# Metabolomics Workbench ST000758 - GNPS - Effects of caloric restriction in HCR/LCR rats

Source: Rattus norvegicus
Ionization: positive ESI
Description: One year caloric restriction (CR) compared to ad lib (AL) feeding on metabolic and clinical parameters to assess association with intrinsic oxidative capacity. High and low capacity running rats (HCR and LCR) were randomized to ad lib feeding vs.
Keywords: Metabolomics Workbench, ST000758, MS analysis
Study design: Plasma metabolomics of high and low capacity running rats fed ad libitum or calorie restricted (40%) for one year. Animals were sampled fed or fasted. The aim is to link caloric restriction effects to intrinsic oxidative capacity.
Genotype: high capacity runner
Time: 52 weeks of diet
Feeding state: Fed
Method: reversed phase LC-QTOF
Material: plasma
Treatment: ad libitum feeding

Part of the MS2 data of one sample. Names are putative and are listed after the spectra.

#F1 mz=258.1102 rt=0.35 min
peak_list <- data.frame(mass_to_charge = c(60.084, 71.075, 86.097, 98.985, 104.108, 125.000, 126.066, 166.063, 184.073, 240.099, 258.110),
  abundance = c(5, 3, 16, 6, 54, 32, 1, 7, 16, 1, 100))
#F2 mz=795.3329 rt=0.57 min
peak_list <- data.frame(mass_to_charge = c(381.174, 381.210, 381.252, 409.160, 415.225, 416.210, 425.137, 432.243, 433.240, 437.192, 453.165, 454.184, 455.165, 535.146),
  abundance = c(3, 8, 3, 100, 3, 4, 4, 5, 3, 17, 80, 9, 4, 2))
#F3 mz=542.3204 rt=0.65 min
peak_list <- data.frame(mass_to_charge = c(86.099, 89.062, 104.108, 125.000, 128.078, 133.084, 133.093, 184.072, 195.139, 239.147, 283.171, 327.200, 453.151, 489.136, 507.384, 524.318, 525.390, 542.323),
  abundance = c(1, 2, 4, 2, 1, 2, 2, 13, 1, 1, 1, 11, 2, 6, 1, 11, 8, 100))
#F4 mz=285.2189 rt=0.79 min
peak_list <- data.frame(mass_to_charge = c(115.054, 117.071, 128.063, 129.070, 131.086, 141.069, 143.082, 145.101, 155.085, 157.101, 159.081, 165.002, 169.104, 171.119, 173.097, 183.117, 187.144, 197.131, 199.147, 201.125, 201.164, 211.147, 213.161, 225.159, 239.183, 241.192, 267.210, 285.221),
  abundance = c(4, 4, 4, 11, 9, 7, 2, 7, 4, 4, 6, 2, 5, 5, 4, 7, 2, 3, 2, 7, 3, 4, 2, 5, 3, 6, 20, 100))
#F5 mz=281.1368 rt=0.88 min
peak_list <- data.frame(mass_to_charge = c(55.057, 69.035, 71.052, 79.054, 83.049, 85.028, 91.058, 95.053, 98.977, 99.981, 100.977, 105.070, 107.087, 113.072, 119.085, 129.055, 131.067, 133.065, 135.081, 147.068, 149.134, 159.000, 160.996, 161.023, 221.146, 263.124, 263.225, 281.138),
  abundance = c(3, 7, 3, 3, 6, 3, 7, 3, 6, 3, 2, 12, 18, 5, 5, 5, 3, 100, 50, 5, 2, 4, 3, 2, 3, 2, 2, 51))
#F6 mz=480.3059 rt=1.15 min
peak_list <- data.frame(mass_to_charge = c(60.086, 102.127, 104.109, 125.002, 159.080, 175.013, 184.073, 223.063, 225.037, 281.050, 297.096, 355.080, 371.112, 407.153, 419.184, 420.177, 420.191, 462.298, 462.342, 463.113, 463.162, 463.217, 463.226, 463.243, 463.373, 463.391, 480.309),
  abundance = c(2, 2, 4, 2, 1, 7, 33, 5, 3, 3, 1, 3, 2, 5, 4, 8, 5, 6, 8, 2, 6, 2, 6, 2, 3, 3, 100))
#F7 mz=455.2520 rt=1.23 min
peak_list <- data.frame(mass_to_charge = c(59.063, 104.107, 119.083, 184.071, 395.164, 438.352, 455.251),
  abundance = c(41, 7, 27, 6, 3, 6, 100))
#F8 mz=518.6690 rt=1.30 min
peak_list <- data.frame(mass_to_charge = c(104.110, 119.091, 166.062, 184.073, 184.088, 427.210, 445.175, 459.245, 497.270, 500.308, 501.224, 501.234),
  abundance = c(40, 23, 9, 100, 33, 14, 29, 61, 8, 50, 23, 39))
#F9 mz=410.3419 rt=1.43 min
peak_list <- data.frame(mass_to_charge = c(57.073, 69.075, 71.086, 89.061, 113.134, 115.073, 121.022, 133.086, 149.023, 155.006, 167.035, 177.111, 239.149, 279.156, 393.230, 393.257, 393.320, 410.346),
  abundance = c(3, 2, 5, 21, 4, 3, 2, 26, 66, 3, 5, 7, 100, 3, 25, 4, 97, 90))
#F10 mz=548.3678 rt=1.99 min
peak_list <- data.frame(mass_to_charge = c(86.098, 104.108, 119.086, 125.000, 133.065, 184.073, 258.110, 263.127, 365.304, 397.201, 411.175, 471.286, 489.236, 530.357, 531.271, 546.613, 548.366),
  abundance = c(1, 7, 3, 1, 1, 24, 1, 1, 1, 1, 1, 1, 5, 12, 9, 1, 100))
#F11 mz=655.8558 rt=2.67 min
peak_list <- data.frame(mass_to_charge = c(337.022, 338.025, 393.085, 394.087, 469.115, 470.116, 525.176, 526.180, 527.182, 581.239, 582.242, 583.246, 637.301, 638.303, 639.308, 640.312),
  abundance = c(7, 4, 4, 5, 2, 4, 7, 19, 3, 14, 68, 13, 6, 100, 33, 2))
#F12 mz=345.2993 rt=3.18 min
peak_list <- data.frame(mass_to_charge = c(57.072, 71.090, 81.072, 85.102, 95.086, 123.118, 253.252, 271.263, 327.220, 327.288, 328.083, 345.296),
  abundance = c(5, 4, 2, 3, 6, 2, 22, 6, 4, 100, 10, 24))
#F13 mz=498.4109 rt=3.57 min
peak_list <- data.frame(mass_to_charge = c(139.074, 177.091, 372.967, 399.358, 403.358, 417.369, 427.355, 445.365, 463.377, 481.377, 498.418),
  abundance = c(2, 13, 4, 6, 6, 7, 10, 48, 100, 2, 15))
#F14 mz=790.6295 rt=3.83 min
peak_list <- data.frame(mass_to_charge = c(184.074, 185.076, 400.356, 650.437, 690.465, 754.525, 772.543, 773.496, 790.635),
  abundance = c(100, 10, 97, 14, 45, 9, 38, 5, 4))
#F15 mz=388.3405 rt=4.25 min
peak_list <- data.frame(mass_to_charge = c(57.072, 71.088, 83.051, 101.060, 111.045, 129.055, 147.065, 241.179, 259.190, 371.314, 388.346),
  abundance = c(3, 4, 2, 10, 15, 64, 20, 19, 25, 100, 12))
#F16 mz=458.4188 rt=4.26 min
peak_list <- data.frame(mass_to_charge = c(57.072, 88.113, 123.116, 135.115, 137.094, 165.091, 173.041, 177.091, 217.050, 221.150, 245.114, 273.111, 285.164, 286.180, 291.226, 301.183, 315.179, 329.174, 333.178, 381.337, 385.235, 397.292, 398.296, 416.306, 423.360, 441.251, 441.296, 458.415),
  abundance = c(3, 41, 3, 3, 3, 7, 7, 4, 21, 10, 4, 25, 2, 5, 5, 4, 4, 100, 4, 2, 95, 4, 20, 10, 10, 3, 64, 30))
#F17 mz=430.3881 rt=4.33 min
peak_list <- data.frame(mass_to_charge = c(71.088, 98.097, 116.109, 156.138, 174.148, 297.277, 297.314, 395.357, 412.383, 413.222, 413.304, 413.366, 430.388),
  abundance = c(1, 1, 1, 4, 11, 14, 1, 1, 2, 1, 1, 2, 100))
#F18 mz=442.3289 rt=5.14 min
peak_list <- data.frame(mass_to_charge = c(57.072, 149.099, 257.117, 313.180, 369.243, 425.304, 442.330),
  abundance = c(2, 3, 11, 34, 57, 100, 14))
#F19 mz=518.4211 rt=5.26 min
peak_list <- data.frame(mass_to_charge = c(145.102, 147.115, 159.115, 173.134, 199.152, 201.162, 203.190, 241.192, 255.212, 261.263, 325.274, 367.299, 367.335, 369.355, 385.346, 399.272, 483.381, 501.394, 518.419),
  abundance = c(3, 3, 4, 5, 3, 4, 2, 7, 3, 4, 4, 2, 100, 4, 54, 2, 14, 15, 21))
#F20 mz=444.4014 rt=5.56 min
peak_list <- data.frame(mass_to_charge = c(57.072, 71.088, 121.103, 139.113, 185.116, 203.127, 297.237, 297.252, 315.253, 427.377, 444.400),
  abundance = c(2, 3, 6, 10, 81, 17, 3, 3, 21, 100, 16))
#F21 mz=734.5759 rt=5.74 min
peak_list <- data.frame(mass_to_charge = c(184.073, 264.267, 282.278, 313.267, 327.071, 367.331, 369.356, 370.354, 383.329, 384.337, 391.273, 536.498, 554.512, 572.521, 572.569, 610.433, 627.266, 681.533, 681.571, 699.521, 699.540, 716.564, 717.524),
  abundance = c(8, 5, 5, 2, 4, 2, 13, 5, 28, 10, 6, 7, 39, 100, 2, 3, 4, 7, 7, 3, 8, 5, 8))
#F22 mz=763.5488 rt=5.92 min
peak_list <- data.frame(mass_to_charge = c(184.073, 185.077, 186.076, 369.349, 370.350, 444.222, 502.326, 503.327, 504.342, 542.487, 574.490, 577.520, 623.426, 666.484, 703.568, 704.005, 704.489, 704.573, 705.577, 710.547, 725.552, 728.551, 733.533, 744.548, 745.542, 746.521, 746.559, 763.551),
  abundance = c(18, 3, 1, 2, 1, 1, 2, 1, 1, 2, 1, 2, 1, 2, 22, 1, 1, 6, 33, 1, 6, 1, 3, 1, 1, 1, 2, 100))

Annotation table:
F1 (258.1102): Putatively Glycero-3-phosphocholine (C8H20NO6P, [M+H]+): C[N+](C)(C)CCOP(=O)([O-])OCC(O)CO.
Peak formulas, by exact mass: 258.110 precursor; 184.073 C5H15NO4P+ phosphocholine head group; 166.063 C5H13NO3P+; 125.000 C2H6O4P+; 104.108 C5H14NO+ choline; 98.985 H4O4P+; 86.097 C5H12N+
F2 (795.3329): Ion formula C44H52NaO12+; adduct and structure open.
Peak formulas, by exact mass: 453.165 C27H26NaO5+; 381.210 C17H33O9+
F3 (542.3204): LPC 20:5, C28H48NO7P, [M+H]+; lysophosphatidylcholine by its class-specific fragments.
Peak formulas, by exact mass: 542.323 precursor; 524.318 C28H47NO6P+; 283.171 C19H23O2+; 195.139 C12H19O2+; 125.000 C2H6O4P+; 104.108 C5H14NO+
F4 (285.2189): Ion formula C20H29O+; adduct and structure open.
Peak formulas, by exact mass: 285.221 precursor; 267.210 C20H27+; 211.147 C16H19+; 201.164 C15H21+; 183.117 C14H15+; 173.097 C12H13O+; 159.081 C11H11O+; 157.101 C12H13+; 155.085 C12H11+; 145.101 C11H13+; 141.069 C11H9+; 131.086 C10H11+; 129.070 C10H9+; 128.063 C10H8+•; 117.071 C9H9+; 115.054 C9H7+
F5 (281.1368): Ion formula C15H21O5+; adduct and structure open. (p = 0.99).
Peak formulas, by exact mass: 281.138 precursor; 135.081 C9H11O+; 133.065 C9H9O+; 129.055 C6H9O3+; 119.085 C9H11+; 107.087 C8H11+; 105.070 C8H9+; 83.049 C5H7O+
F6 (480.3059): Level 3: LPC 15:1 | C23H46NO7P | [M+H]+.
Peak formulas, by exact mass: 480.309 precursor; 462.298 C23H45NO6P+; 184.073 C5H15NO4P+
F7 (455.2520): Unassigned.
F8 (518.6690): No confident match or formula.
F9 (410.3419): C21H48NO6+; most likely C21H44O6 as [M+NH4]+. No structure assigned. (p = 0.98).
Possible structures for C21H44O6 [M+NH4]+ (probability): 2-[2-[2-[2-(2-undecoxyethoxy)ethoxy]ethoxy]ethoxy]ethanol, CCCCCCCCCCCOCCOCCOCCOCCOCCO, p=0.38; CCCCCCC(C)CCCOCCOCCOCCOCCOCCO, p=0.10; CCCCCCCC(C)CCOCCOCCOCCOCCOCCO, p=0.10; CC(C)CCCCCCCCOCCOCCOCCOCCOCCO, p=0.04; CCCCC(CC)CCCCOCCOCCOCCOCCOCCO, p=0.03; none of these, p=0.35
Peak formulas, by exact mass: 410.346 precursor; 393.320 C21H45O6+; 239.149 C10H23O6+; 71.086 C5H11+
F10 (548.3678): [M+H]+ of LPC 20:2, C28H54NO7P (rule-based lipid annotation).
Peak formulas, by exact mass: 548.366 precursor; 184.073 C5H15NO4P+; 125.000 C2H6O4P+; 119.086 C9H11+; 104.108 C5H14NO+
F11 (655.8558): Unassigned.
F12 (345.2993): Ion formula C20H41O4+; adduct and structure open. (p = 1.00).
Peak formulas, by exact mass: 327.288 C20H39O3+; 271.263 C17H35O2+; 253.252 C17H33O+; 95.086 C7H11+
F13 (498.4109): C29H56NO5+; most likely C29H52O5 as [M+NH4]+. No structure assigned.
Peak formulas, by exact mass: 498.418 precursor; 463.377 C29H51O4+; 427.355 C29H47O2+; 403.358 C27H47O2+; 177.091 C11H13O2+
F14 (790.6295): phosphatidylcholine; PC 36:0; C44H88NO8P; [M+H]+. Sum composition; the individual chains are not resolved.
Peak formulas, by exact mass: 790.635 precursor; 400.356 C27H46NO+; 184.074 C5H15NO4P+
F15 (388.3405): Ion formula C22H46NO4+; adduct and structure open. Likely class: Fatty Acyls. (p = 1.00).
Peak formulas, by exact mass: 388.346 precursor; 371.314 C22H43O4+; 259.190 C14H27O4+; 147.065 C6H11O4+; 129.055 C6H9O3+; 111.045 C6H7O2+; 101.060 C5H9O2+
F16 (458.4188): No annotation.
F17 (430.3881): C25H52NO4+; most likely C25H51NO4 as [M+H]+. No structure assigned. (p = 0.97).
Possible structures for C25H51NO4 [M+H]+ (probability): CCCCCCCCCCCCCCCC(=O)OC(C)CN(CC(C)O)CC(C)O (in silico), p=0.17; none of these, p=0.83
Peak formulas, by exact mass: 430.388 precursor; 413.366 C25H49O4+; 297.314 C20H41O+; 297.277 C19H37O2+; 174.148 C9H20NO2+; 156.138 C9H18NO+; 98.097 C6H12N+
F18 (442.3289): Ion formula C28H44NO3+; adduct and structure open. (p = 0.98).
Peak formulas, by exact mass: 442.330 precursor; 425.304 C28H41O3+; 369.243 C24H33O3+; 313.180 C20H25O3+; 257.117 C16H17O3+
F19 (518.4211): C32H56NO4+; most likely C32H52O4 as [M+NH4]+. No structure assigned. Likely class: Steroids and steroid derivatives. (p = 0.98).
Peak formulas, by exact mass: 518.419 precursor; 501.394 C32H53O4+; 483.381 C32H51O3+; 385.346 C27H45O+; 367.335 C27H43+; 173.134 C13H17+
F20 (444.4014): Ion formula C26H54NO4+; adduct and structure open. Likely class: Fatty Acyls. (p = 1.00).
Peak formulas, by exact mass: 427.377 C26H51O4+; 315.253 C18H35O4+; 203.127 C10H19O4+; 185.116 C10H17O3+; 139.113 C9H15O+; 121.103 C9H13+
F21 (734.5759): C40H80NO10+; most likely C40H79NO10 as [M+H]+. No structure assigned. Likely class: Sphingolipids.
Peak formulas, by exact mass: 716.564 C40H78NO9+; 699.540 C40H75O9+; 681.533 C40H73O8+; 572.521 C38H68O3+•; 554.512 C34H68NO4+; 383.329 C27H43O+; 282.278 C18H36NO+
F22 (763.5488): No confident match or formula.
